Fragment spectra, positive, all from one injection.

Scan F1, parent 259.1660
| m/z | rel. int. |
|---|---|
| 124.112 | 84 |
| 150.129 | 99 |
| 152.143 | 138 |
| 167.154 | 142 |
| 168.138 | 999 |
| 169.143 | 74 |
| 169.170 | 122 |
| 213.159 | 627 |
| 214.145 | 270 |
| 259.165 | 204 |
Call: Ion C12H23N2O4+, likely [M+H]+ of C12H22N2O4; structure open. Likely class: Carboxylic acids and derivatives. (p = 0.95). Eluted at 0.4 min.
Peaks:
- 124.112 C8H14N+
- 150.129 C10H16N+
- 152.143 C10H18N+
- 167.154 C10H19N2+ (C2H4O4 lost)
- 168.138 C10H18NO+ (C2H5NO3 lost)
- 169.170 C10H21N2+ (C2H2O4 lost)
- 213.159 C11H21N2O2+ (CH2O2 lost)
- 259.165 precursor

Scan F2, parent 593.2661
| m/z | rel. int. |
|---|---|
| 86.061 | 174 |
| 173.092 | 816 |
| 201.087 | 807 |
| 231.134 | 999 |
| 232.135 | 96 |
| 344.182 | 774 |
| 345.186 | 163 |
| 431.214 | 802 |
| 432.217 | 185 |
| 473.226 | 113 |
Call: Ion C24H41N4O13+, likely [M+H]+ of C24H40N4O13; structure open. Likely class: Carboxylic acids and derivatives. (p = 0.93). Eluted at 0.6 min.
Possible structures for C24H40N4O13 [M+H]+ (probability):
- CC(C)C(NC(=O)C1CC(O)CN1C(=O)C1CC(O)CN1C(=O)C(N)COC1OC(CO)C(O)C(O)C1O)C(=O)O (in silico): 0.14
- not listed: 0.86
Peaks:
- 86.061 C4H8NO+
- 173.092 C7H13N2O3+
- 201.087 C8H13N2O4+
- 231.134 C10H19N2O4+
- 344.182 C15H26N3O6+
- 431.214 C18H31N4O8+
- 473.226 C20H33N4O9+

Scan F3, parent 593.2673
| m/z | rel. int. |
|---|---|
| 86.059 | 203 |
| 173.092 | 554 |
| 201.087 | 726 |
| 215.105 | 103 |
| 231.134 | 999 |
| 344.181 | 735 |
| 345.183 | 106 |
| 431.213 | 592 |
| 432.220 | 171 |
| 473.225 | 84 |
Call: Ion C24H41N4O13+, likely [M+H]+ of C24H40N4O13; structure open. Likely class: Carboxylic acids and derivatives. (p = 0.93). Eluted at 0.6 min.
Possible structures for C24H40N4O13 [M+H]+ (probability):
- CC(C)C(NC(=O)C1CC(O)CN1C(=O)C1CC(O)CN1C(=O)C(N)COC1OC(CO)C(O)C(O)C1O)C(=O)O (in silico): 0.14
- not listed: 0.86
Peaks:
- 86.059 C4H8NO+
- 173.092 C7H13N2O3+
- 201.087 C8H13N2O4+
- 215.105 C12H13N3O+•
- 231.134 C10H19N2O4+
- 344.181 C15H26N3O6+

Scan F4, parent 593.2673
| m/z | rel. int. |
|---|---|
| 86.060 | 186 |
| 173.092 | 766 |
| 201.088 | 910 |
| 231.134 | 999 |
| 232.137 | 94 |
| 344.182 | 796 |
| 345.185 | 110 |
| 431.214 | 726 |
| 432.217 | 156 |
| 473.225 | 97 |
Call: Ion C24H41N4O13+, likely [M+H]+ of C24H40N4O13; structure open. Likely class: Carboxylic acids and derivatives. (p = 0.93). Eluted at 0.7 min.
Possible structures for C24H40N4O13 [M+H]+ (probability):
- CC(C)C(NC(=O)C1CC(O)CN1C(=O)C1CC(O)CN1C(=O)C(N)COC1OC(CO)C(O)C(O)C1O)C(=O)O (in silico): 0.14
- not listed: 0.86
Peaks:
- 86.060 C4H8NO+
- 173.092 C7H13N2O3+
- 201.088 C8H13N2O4+
- 231.134 C10H19N2O4+
- 344.182 C15H26N3O6+
- 431.214 C18H31N4O8+

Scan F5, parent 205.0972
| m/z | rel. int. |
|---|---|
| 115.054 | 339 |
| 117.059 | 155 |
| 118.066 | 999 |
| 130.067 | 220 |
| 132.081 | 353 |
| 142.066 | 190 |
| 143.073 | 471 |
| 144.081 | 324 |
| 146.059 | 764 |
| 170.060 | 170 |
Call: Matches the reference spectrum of Tryptophan. Formula C11H12N2O2, ion [M+H]+, structure c1ccc2[nH]cc(CC(N)C(=O)O)c2c1. Compound class: Organoheterocyclic compounds / Indoles and derivatives. Eluted at 2.2 min.
Peaks:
- 115.054 C9H7+ (C2H6N2O2 lost)
- 118.066 C8H8N+ (*c1c[nH]c2ccccc12)
- 132.081 C9H10N+ (*Cc1c[nH]c2ccccc12)
- 142.066 C10H8N+ (CH5NO2 lost)
- 143.073 C10H9N+•
- 144.081 C10H10N+ (CH3NO2 lost)
- 146.059 C9H8NO+ (C2H5NO lost)
- 170.060 C11H8NO+ (H2O + NH3 lost)

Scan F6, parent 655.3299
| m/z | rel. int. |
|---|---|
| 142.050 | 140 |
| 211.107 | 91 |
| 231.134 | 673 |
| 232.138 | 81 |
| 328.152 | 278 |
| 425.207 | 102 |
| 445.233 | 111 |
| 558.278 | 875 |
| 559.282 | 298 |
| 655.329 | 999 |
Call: Ion C29H47N6O11+, likely [M+H]+ of C29H46N6O11; structure open. Likely class: Carboxylic acids and derivatives. (p = 0.96). Eluted at 2.4 min.
Possible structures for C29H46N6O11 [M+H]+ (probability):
- CC(C)C(NC(=O)C1CC(O)CN1C(=O)C(NC(=O)C1CC(O)CN1C(=O)C1CC(O)CN1C(=O)C1CCCN1)C(C)O)C(=O)O (in silico): 0.16
- not listed: 0.84
Peaks:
- 142.050 C6H8NO3+
- 211.107 C10H15N2O3+
- 231.134 C10H19N2O4+
- 558.278 C24H40N5O10+ (C5H7NO lost)
- 655.329 precursor

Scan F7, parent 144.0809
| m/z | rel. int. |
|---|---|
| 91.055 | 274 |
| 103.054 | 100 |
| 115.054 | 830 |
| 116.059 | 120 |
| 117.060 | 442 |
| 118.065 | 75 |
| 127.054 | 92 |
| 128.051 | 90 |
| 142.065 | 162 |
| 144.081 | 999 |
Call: Composition C10H10N+; not identified further. Likely class: Indoles and derivatives. (p = 1.00). Eluted at 2.4 min.
Peaks:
- 91.055 C7H7+ (C3H3N lost)
- 103.054 C8H7+ (C2H3N lost)
- 115.054 C9H7+ (CH3N lost)
- 127.054 C10H7+ (NH3 lost)
- 144.081 precursor

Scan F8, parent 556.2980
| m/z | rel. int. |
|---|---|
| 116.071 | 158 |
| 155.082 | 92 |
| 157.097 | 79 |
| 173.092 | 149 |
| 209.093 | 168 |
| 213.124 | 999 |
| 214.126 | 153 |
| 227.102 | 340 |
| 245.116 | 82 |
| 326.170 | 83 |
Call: Ion C25H42N5O9+, likely [M+H]+ of C25H41N5O9; structure open. (p = 0.93). Eluted at 3.0 min.
Possible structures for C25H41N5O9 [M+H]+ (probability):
- CC(=O)NC(C(=O)NC(C(=O)NC(C(=O)N1CCCC1C(=O)N1CCCC1C(=O)O)C(C)C)C(C)O)C(C)O (in silico): 0.21
- not listed: 0.79
Peaks:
- 116.071 C5H10NO2+
- 155.082 C7H11N2O2+
- 157.097 C7H13N2O2+
- 173.092 C7H13N2O3+
- 209.093 C10H13N2O3+
- 213.124 C10H17N2O3+
- 227.102 C10H15N2O4+

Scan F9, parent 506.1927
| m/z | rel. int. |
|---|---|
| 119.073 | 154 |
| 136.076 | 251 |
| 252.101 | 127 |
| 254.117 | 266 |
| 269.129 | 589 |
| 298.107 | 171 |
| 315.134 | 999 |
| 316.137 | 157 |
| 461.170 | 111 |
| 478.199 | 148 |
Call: Ion C27H28N3O7+, likely [M+H]+ of C27H27N3O7; structure open. (p = 0.99). Eluted at 3.0 min.
Possible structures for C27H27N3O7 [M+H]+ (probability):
- NC1Cc2ccc(O)c(c2)Oc2ccc(cc2)CC(C(=O)O)NC(=O)C(Cc2ccc(O)cc2)NC1=O (in silico): 0.14
- NC1Cc2ccc(cc2)Oc2cc(ccc2O)CC(C(=O)O)N=C(O)C(Cc2ccc(O)cc2)N=C1O (in silico): 0.03
- not listed: 0.83
Peaks:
- 119.073 C8H9N+•
- 136.076 C8H10NO+
- 254.117 C16H16NO2+
- 269.129 C16H17N2O2+
- 298.107 C17H16NO4+
- 315.134 C17H19N2O4+
- 461.170 C26H25N2O6+ (CH3NO lost)
- 478.199 C26H28N3O6+ (CO lost)

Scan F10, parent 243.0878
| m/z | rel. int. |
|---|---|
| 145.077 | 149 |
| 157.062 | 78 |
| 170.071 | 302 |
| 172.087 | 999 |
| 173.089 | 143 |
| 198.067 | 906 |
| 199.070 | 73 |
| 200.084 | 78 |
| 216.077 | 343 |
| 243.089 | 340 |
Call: Neutral formula C12H10N4O2 ([M+H]+); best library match lumichrome, SMILES Cc1cc2nc3[nH]c(=O)[nH]c(=O)c3nc2cc1C. (Pteridines and derivatives). Eluted at 3.8 min.
Peaks:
- 145.077 C9H9N2+ (C3H2N2O2 lost)
- 170.071 C10H8N3+ (C2H3NO2 lost)
- 172.087 C10H10N3+ (C2HNO2 lost)
- 198.067 C11H8N3O+ (CH3NO lost)
- 216.077 C11H10N3O2+ (HCN lost)
- 243.089 precursor

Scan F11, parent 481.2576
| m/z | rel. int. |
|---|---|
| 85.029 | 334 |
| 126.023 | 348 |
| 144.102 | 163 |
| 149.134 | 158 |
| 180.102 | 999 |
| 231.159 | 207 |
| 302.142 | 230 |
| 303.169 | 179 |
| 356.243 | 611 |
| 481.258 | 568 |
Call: Ion C21H41N2O8S+, likely [M+H]+ of C21H40N2O8S; structure open. (p = 0.90). Eluted at 3.8 min.
Possible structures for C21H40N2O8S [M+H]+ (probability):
- C[N+](C)(C)CC(CC(=O)[O-])OC(=O)CCCCCCCCCCC(=O)NCCS(=O)(=O)O (in silico): 0.23
- not listed: 0.77
Peaks:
- 85.029 C4H5O2+
- 126.023 C2H8NO3S+
- 144.102 C7H14NO2+
- 180.102 C10H14NO2+
- 231.159 C12H23O4+
- 302.142 C14H24NO4S+
- 356.243 C19H34NO5+
- 481.258 precursor

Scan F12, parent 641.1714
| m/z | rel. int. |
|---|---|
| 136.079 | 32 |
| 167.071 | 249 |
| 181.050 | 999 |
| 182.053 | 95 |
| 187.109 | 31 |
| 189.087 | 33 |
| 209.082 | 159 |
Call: Composition C28H33O17+; not identified further. This ion alone may not settle the call. (p = 0.92). Eluted at 3.9 min.
Peaks:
- 167.071 C9H11O3+
- 181.050 C9H9O4+

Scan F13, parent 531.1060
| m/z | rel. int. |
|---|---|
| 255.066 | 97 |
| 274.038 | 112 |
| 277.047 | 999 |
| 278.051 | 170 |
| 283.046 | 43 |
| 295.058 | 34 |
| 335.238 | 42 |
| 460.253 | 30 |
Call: Composition C30H20NaO8+; not identified further. (p = 0.99). Eluted at 4.1 min.
Peaks:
- 255.066 C15H11O4+
- 277.047 C15H10NaO4+
- 283.046 C12H11O8+

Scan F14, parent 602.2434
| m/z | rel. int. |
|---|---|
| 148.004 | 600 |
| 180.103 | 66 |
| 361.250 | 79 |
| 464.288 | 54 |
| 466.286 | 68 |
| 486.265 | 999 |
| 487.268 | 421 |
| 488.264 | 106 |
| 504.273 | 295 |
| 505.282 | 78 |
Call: Level 2: C26H45NO9S2 | [M+Na]+ | CC(CCC(=O)NCCS(=O)(=O)O)C1CCC2C3CCC4CC(OS(=O)(=O)O)CCC4(C)C3CC(O)C12C The isomer CC(CCC(=O)NCCS(=O)(=O)O)C1CCC2C3C(O)CC4CC(OS(=O)(=O)O)CCC4(C)C3CCC12C fits about as well. Eluted at 4.5 min.
Peaks:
- 486.265 C25H42O7S+•
- 505.282 C25H45O8S+ (CNNaOS lost)

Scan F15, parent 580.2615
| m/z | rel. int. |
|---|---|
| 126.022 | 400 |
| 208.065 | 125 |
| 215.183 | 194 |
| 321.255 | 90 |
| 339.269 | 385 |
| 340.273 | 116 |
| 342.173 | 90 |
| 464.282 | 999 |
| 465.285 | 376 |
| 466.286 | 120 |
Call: Level 2: C26H45NO9S2 | [M+H]+ | C1C(OS(=O)(=O)O)CCC2(C)C1CCC1C2CC(O)C2(C)C(C(C)CCC(=O)NCCS(=O)(=O)O)CCC12. Eluted at 4.5 min.
Peaks:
- 126.022 C2H8NO3S+
- 208.065 C7H14NO4S+ (*C(C)CCC(=O)NCCS(=O)(=O)O)
- 215.183 C13H27S+
- 339.269 C24H35O+
- 342.173 C17H28NO4S+

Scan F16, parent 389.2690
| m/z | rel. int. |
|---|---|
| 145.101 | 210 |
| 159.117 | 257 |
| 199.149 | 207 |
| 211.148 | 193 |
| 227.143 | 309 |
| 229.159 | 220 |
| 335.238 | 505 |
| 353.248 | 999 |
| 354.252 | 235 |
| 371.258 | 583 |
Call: Composition C24H37O4+; not identified further. Likely class: Steroids and steroid derivatives. (p = 1.00). Eluted at 4.8 min.
Peaks:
- 145.101 C11H13+
- 159.117 C12H15+
- 199.149 C15H19+
- 211.148 C16H19+
- 227.143 C16H19O+
- 229.159 C16H21O+
- 335.238 C24H31O+ (3 H2O lost)
- 353.248 C24H33O2+ (2 H2O lost)
- 371.258 C24H35O3+ (H2O lost)

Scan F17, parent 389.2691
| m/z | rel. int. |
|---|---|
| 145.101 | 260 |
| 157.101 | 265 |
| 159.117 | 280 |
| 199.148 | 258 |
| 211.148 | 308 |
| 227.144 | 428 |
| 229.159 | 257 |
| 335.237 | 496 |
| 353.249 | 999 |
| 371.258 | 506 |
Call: Composition C24H37O4+; not identified further. Likely class: Steroids and steroid derivatives. (p = 1.00). Eluted at 4.8 min.
Peaks:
- 145.101 C11H13+
- 157.101 C12H13+
- 159.117 C12H15+
- 199.148 C15H19+
- 211.148 C16H19+
- 227.144 C16H19O+
- 229.159 C16H21O+
- 335.237 C24H31O+ (3 H2O lost)
- 353.249 C24H33O2+ (2 H2O lost)
- 371.258 C24H35O3+ (H2O lost)

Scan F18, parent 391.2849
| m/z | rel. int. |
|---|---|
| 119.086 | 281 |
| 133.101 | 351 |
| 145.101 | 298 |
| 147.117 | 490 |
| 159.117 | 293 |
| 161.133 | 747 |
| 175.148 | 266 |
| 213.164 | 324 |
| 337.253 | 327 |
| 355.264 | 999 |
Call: Ion C24H39O4+, likely [M+H]+ of C24H38O4; structure open. Likely class: Steroids and steroid derivatives. (p = 0.79). Eluted at 5.0 min.
Possible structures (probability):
- CC(CCC(=O)O)C1CCC2C3CC(=O)C4CC(O)CCC4(C)C3CCC12C as [M+H]+: 0.16
- 3beta,7beta-Dihydroxychol-5-en-24-oic Acid, CC(CCC(=O)O)C1CCC2C3C(O)C=C4CC(O)CCC4(C)C3CCC12C as [M+H]+: 0.06
- Muricholic acid, CC(CCC(=O)O)C1CCC2C3C(O)C(O)C4CC(O)CCC4(C)C3CCC12C as [M+H-H2O]+: 0.04
- 12alpha-hydroxy-3-oxo-5beta-cholan-24-oate, CC(CCC(=O)O)C1CCC2C3CCC4CC(=O)CCC4(C)C3CC(O)C12C as [M+H]+: 0.04
- not listed: 0.70
Peaks:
- 119.086 C9H11+
- 133.101 C10H13+
- 145.101 C11H13+
- 147.117 C11H15+
- 159.117 C12H15+
- 161.133 C12H17+
- 175.148 C13H19+
- 213.164 C16H21+
- 337.253 C24H33O+ (3 H2O lost)
- 355.264 C24H35O2+ (2 H2O lost)

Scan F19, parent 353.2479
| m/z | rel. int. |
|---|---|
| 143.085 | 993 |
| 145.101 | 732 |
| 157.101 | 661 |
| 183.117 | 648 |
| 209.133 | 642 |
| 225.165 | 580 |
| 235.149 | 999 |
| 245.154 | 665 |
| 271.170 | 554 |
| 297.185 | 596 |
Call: Composition C24H33O2+; not identified further. Likely class: Steroids and steroid derivatives. May be an in-source fragment. (p = 1.00). Eluted at 5.0 min.
Peaks:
- 143.085 C11H11+
- 145.101 C11H13+
- 157.101 C12H13+
- 183.117 C14H15+
- 209.133 C16H17+
- 225.165 C17H21+
- 235.149 C18H19+
- 245.154 C16H21O2+
- 271.170 C18H23O2+ (C6H10 lost)
- 297.185 C20H25O2+ (C4H8 lost)

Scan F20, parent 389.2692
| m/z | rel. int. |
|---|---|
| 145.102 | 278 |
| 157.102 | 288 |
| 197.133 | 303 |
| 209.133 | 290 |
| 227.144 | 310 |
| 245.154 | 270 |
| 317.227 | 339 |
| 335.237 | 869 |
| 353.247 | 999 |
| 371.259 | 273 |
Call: Composition C24H37O4+; not identified further. Likely class: Steroids and steroid derivatives. (p = 1.00). Eluted at 5.0 min.
Peaks:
- 145.102 C11H13+
- 157.102 C12H13+
- 197.133 C15H17+
- 209.133 C16H17+
- 227.144 C16H19O+
- 245.154 C16H21O2+
- 317.227 C24H29+ (H8O4 lost)
- 335.237 C24H31O+ (3 H2O lost)
- 353.247 C24H33O2+ (2 H2O lost)
- 371.259 C24H35O3+ (H2O lost)

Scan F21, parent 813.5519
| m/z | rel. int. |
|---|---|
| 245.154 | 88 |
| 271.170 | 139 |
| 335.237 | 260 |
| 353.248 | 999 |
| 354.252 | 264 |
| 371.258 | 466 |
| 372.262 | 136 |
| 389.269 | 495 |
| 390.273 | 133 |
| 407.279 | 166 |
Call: Composition C48H77O10+; not identified further. Likely class: Steroids and steroid derivatives. (p = 1.00). Eluted at 5.1 min.
Peaks:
- 245.154 C16H21O2+
- 271.170 C18H23O2+
- 335.237 C24H31O+
- 353.248 C24H33O2+
- 371.258 C24H35O3+
- 389.269 C24H37O4+
- 407.279 C24H39O5+

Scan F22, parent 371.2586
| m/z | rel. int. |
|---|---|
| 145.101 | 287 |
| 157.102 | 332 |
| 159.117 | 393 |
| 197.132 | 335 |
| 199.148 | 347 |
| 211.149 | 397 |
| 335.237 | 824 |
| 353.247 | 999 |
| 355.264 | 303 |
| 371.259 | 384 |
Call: Composition C24H35O3+; not identified further. Likely class: Steroids and steroid derivatives. May be an in-source fragment. (p = 1.00). Eluted at 5.1 min.
Peaks:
- 145.101 C11H13+
- 157.102 C12H13+
- 159.117 C12H15+
- 197.132 C15H17+
- 199.148 C15H19+
- 211.149 C16H19+
- 335.237 C24H31O+ (2 H2O lost)
- 353.247 C24H33O2+ (H2O lost)
- 371.259 precursor

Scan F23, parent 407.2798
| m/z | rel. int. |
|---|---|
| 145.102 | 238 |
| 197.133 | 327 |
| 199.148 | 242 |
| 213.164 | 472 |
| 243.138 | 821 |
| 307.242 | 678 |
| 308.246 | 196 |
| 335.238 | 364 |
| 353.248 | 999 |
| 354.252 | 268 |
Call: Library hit: 3-alpha-7-beta-12-keto; C24H38O5; [M+H]+; CC(CCC(=O)O)C1CCC2C3C(O)CC4CC(O)CCC4(C)C3CC(=O)C12C. Eluted at 5.1 min.
Peaks:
- 145.102 C11H13+
- 197.133 C15H17+
- 199.148 C15H19+
- 213.164 C16H21+
- 307.242 C23H31+
- 335.238 C24H31O+ (H8O4 lost)
- 353.248 C24H33O2+ (3 H2O lost)

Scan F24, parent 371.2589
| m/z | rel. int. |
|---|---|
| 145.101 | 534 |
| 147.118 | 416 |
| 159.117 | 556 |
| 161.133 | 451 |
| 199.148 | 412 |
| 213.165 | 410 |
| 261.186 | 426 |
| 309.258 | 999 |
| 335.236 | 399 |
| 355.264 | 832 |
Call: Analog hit: 12-Ketolithocholic acid | CC(CCC(=O)O)C1CCC2C3CCC4CC(O)CCC4(C)C3CC(=O)C12C | [M+H-2H2O]+ | delta +15.9949 | +O. That gives C24H35O3+. Likely change: an extra oxygen (hydroxylated or oxidized form). The link is tentative. Co-elutes with F20, which gives this ion as a fragment: possibly formed in the source. Eluted at 5.1 min.
Peaks:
- 145.101 C11H13+
- 147.118 C11H15+
- 159.117 C12H15+
- 161.133 C12H17+
- 199.148 C15H19+
- 309.258 C23H33+ (CH2O3 lost)
- 335.236 C24H31O+ (2 H2O lost)

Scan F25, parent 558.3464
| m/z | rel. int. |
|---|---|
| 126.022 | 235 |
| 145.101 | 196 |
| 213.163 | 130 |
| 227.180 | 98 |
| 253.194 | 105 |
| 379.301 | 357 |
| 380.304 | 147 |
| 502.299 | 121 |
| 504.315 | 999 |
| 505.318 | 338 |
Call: Level 3: related to the [M+H]+ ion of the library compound, CC(CCC(O)C(C)C(=O)NCCS(=O)(=O)O)C1CCC2C3C(O)CC4CC(O)CCC4(C)C3CC(O)C12C, with -O (-15.9949 Da). Likely C29H51NO7S, observed as [M+H]+. Treat the relationship as a lead only. Eluted at 5.2 min.
Peaks:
- 126.022 C2H8NO3S+
- 145.101 C11H13+
- 227.180 C17H23+
- 379.301 C27H39O+
- 504.315 C29H46NO4S+ (3 H2O lost)

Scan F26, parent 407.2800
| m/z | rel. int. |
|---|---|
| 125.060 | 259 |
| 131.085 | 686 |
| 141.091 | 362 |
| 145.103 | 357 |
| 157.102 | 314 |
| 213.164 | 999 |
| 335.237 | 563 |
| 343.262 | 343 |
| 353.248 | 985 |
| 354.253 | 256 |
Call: Ion C24H39O5+, likely [M+H]+ of C24H38O5; structure open. Likely class: Steroids and steroid derivatives. (p = 0.87). Eluted at 5.3 min.
Possible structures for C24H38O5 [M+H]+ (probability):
- CC(CCC(=O)O)C1CCC2C3C(=CC(O)C12C)C1(C)CCC(O)CC1CC3O: 0.10
- 3alpha,12beta-Dihydroxy-11-oxo-5beta-cholan-24-oic Acid, CC(CCC(=O)O)C1CCC2C3CCC4CC(O)CCC4(C)C3C(=O)C(O)C12C: 0.06
- CC(CCC(=O)O)C1CCC2C3C(O)CC4CC(O)CCC4(C)C3C(=O)CC12C: 0.03
- not listed: 0.81
Peaks:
- 125.060 C7H9O2+
- 131.085 C10H11+
- 141.091 C8H13O2+
- 157.102 C12H13+
- 213.164 C16H21+
- 335.237 C24H31O+ (H8O4 lost)
- 343.262 C23H35O2+ (CH2O2 + H2O lost)
- 353.248 C24H33O2+ (3 H2O lost)

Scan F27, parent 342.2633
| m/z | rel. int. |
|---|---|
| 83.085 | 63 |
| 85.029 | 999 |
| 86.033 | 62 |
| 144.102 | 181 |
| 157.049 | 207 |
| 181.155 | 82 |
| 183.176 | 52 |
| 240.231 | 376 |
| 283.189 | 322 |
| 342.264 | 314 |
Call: CAR 12:1, C19H35NO4, [M+H]+; acylcarnitine by its class-specific fragments. Double-bond position and branching are not determined. Eluted at 5.3 min.
Peaks:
- 83.085 C6H11+
- 85.029 C4H5O2+
- 144.102 C7H14NO2+
- 157.049 C7H9O4+
- 342.264 precursor

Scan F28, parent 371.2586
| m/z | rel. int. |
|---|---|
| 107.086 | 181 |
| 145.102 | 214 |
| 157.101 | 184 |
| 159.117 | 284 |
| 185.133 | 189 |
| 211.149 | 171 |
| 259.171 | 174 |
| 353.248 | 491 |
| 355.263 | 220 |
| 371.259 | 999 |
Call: Composition C24H35O3+; not identified further. Likely class: Steroids and steroid derivatives. (p = 1.00). Eluted at 5.3 min.
Peaks:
- 107.086 C8H11+
- 145.102 C11H13+
- 157.101 C12H13+
- 159.117 C12H15+
- 185.133 C14H17+
- 211.149 C16H19+
- 353.248 C24H33O2+ (H2O lost)
- 371.259 precursor

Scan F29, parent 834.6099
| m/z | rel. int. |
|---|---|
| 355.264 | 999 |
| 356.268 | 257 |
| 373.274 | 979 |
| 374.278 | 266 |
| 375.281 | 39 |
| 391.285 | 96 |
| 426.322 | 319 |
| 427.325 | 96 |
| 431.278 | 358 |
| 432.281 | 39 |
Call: Composition C48H84NO10+; not identified further. (p = 0.97). Eluted at 5.4 min.
Peaks:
- 355.264 C24H35O2+
- 373.274 C24H37O3+
- 391.285 C24H39O4+
- 426.322 C24H44NO5+

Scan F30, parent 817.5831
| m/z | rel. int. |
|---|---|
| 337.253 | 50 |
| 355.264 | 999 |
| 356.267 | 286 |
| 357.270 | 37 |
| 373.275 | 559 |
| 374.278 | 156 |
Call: Composition C48H81O10+; not identified further. Likely class: Steroids and steroid derivatives. (p = 1.00). Eluted at 5.4 min.
Peaks:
- 337.253 C24H33O+
- 355.264 C24H35O2+
- 373.275 C24H37O3+

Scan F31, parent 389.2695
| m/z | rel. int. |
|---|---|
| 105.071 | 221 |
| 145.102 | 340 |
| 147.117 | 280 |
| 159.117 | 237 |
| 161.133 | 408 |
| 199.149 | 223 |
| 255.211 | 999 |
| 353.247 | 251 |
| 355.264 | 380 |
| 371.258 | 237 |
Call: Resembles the [M+H-2H2O]+ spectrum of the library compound (CC(C=CC(=O)O)C1CCC2C3CCC4CC(O)CCC4(C)C3CC(O)C12C, m/z 355.2632); the precursor differs by +H2O2. That gives C24H37O4+. The link is tentative. Eluted at 5.6 min.
Peaks:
- 145.102 C11H13+
- 147.117 C11H15+
- 159.117 C12H15+
- 161.133 C12H17+
- 199.149 C15H19+
- 255.211 C19H27+
- 353.247 C24H33O2+ (2 H2O lost)
- 371.258 C24H35O3+ (H2O lost)

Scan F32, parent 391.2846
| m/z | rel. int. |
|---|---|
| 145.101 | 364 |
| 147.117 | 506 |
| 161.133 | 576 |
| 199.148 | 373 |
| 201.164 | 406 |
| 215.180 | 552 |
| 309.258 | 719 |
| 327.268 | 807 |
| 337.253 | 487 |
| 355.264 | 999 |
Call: 12-Ketolithocholic acid, C24H38O4, [M+H]+, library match (level 2). SMILES CC(CCC(=O)O)C1CCC2C3CCC4CC(O)CCC4(C)C3CC(=O)C12C. Eluted at 5.6 min.
Peaks:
- 145.101 C11H13+
- 147.117 C11H15+
- 161.133 C12H17+
- 199.148 C15H19+
- 201.164 C15H21+
- 215.180 C16H23+
- 309.258 C23H33+ (CH6O4 lost)
- 327.268 C23H35O+ (CH2O2 + H2O lost)
- 337.253 C24H33O+ (3 H2O lost)
- 355.264 C24H35O2+ (2 H2O lost)

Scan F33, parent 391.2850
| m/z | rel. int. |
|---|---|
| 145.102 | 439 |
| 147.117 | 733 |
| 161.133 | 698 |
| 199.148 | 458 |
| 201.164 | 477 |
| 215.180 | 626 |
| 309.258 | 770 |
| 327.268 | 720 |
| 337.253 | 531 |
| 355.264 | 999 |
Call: Neutral formula C24H38O4 ([M+H]+); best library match 12-Ketolithocholic acid, SMILES CC(CCC(=O)O)C1CCC2C3CCC4CC(O)CCC4(C)C3CC(=O)C12C. Eluted at 5.6 min.
Peaks:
- 145.102 C11H13+
- 147.117 C11H15+
- 161.133 C12H17+
- 199.148 C15H19+
- 201.164 C15H21+
- 215.180 C16H23+
- 309.258 C23H33+ (CH6O4 lost)
- 327.268 C23H35O+ (CH2O2 + H2O lost)
- 337.253 C24H33O+ (3 H2O lost)
- 355.264 C24H35O2+ (2 H2O lost)

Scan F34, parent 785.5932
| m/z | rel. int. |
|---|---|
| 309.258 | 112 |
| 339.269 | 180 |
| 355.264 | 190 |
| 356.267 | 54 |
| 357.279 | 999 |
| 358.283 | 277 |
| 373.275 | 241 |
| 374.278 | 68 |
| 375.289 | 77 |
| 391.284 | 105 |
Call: Composition C48H81O8+; not identified further. Likely class: Steroids and steroid derivatives. (p = 1.00). Eluted at 5.8 min.
Possible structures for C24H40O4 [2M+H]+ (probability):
- Deoxycholic acid, CC(CCC(=O)O)C1CCC2C3CCC4CC(O)CCC4(C)C3CC(O)C12C: 0.30
- ChenoDeoxyCholic acid, CC(CCC(=O)O)C1CCC2C3C(O)CC4CC(O)CCC4(C)C3CCC12C: 0.13
- Hyodeoxycholic acid, CC(CCC(=O)O)C1CCC2C3CC(O)C4CC(O)CCC4(C)C3CCC12C: 0.05
- CC(CCC(=O)O)C1CCC2C3CCC4CC(O)CCC4(C)C3C(O)CC12C: 0.04
- 1beta,3alpha-Dihydroxy-5beta-cholan-24-oic Acid, CC(CCC(=O)O)C1CCC2C3CCC4CC(O)CC(O)C4(C)C3CCC12C: 0.03
- not listed: 0.45
Peaks:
- 309.258 C23H33+
- 339.269 C24H35O+
- 355.264 C24H35O2+
- 357.279 C24H37O2+
- 373.275 C24H37O3+
- 375.289 C24H39O3+
- 391.284 C24H39O4+

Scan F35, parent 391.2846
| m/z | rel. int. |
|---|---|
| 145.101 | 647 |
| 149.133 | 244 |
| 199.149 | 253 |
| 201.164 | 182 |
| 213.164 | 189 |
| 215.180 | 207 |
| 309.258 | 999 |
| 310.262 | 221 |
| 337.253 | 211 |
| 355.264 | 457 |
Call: Neutral formula C24H38O4 ([M+H]+); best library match 12-Ketolithocholic acid, SMILES CC(CCC(=O)O)C1CCC2C3CCC4CC(O)CCC4(C)C3CC(=O)C12C. Isomers are not excluded. Eluted at 5.8 min.
Peaks:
- 145.101 C11H13+
- 149.133 C11H17+
- 199.149 C15H19+
- 201.164 C15H21+
- 213.164 C16H21+
- 215.180 C16H23+
- 309.258 C23H33+ (CH6O4 lost)
- 337.253 C24H33O+ (3 H2O lost)
- 355.264 C24H35O2+ (2 H2O lost)

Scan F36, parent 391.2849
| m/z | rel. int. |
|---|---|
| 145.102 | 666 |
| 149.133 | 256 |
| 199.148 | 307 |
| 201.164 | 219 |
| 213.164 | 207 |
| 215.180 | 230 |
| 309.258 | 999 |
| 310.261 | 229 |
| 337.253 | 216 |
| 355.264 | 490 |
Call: 12-Ketolithocholic acid, C24H38O4, [M+H]+, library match (level 2). SMILES CC(CCC(=O)O)C1CCC2C3CCC4CC(O)CCC4(C)C3CC(=O)C12C A positional isomer or stereoisomer could give the same spectrum. Eluted at 5.8 min.
Peaks:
- 145.102 C11H13+
- 149.133 C11H17+
- 199.148 C15H19+
- 201.164 C15H21+
- 213.164 C16H21+
- 215.180 C16H23+
- 309.258 C23H33+ (CH6O4 lost)
- 337.253 C24H33O+ (3 H2O lost)
- 355.264 C24H35O2+ (2 H2O lost)

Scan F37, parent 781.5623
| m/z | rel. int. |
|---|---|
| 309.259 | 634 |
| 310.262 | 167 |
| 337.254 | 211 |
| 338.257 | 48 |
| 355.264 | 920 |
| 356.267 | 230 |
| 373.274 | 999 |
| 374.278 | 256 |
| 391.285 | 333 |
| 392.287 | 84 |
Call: Composition C48H77O8+; not identified further. Likely class: Steroids and steroid derivatives. (p = 1.00). Eluted at 5.8 min.
Peaks:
- 309.259 C23H33+
- 337.254 C24H33O+
- 355.264 C24H35O2+
- 373.274 C24H37O3+
- 391.285 C24H39O4+

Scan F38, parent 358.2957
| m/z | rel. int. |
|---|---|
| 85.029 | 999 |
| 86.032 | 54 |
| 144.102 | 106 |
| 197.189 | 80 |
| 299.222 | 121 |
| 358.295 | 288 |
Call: [M+H]+ of CAR 13:0, C20H39NO4 (rule-based lipid annotation). The spectrum gives chain length, not branching or attachment site. Eluted at 5.9 min.
Peaks:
- 85.029 C4H5O2+
- 144.102 C7H14NO2+
- 197.189 C13H25O+
- 299.222 C17H31O4+ (C3H9N lost)
- 358.295 precursor

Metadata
Sample origin: Acinonyx jubatus
Mass spectrometer: maXis
Method: C18 positive ESI maXis
Health: healthy
Material: feces
Time: DAY 60
Title: SEED - Cheetah diet / liver necrosis study -- data with LC RT shift
